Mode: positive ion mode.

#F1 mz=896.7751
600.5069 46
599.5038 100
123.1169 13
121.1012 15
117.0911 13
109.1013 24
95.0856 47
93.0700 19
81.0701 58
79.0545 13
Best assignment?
Peaks explained: 599.5038 C39H67O4+, 121.1012 C9H13+, 109.1013 C8H13+, 95.0856 C7H11+, 93.0700 C7H9+, 81.0701 C6H9+. triacylglycerol; TG 54:6; C57H98O6; [M+NH4]+. RT 6.0 min.

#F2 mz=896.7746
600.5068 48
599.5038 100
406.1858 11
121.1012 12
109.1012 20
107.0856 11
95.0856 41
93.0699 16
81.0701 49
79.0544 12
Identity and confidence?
Main product ions: 599.5038 C39H67O4+, 81.0701 C6H9+. Lipid: TG 54:6 (C57H98O6, [M+NH4]+). RT 6.1 min.

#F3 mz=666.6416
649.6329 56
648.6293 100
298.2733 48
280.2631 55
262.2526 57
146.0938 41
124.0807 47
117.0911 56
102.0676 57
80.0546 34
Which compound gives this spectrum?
Peaks explained: 648.6293 C42H82NO3+, 280.2631 C18H34NO+, 262.2526 C18H32N+, 117.0911 C6H13O2+. C42H84NO4+; most likely C42H83NO4 as [M+H]+. No structure assigned. Likely class: Sphingolipids. (p = 0.99). RT 6.2 min.

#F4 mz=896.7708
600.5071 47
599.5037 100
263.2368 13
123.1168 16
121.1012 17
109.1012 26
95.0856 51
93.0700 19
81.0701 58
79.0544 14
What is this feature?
Fragments: 599.5037 C39H67O4+, 95.0856 C7H11+, 81.0701 C6H9+. Lipid: TG 54:6 (C57H98O6, [M+NH4]+). RT 6.2 min.

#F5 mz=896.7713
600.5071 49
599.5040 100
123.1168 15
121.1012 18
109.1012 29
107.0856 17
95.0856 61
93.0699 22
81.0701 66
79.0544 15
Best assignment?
Assigned ions: 599.5040 C39H67O4+, 81.0701 C6H9+. triacylglycerol; TG 54:6; C57H98O6; [M+NH4]+. RT 6.5 min.

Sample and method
Organism: Zea mays
Instrument: Q-Exactive
Preparation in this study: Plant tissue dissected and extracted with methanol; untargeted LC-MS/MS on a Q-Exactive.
Extract: methanol
Treatment: untreated control
Material: corn plant tissue
Dataset: Corn-Bacillus Interaction V
Tags: Metabolomics, LC-MS/MS, Corn, Plant Microbe interaction
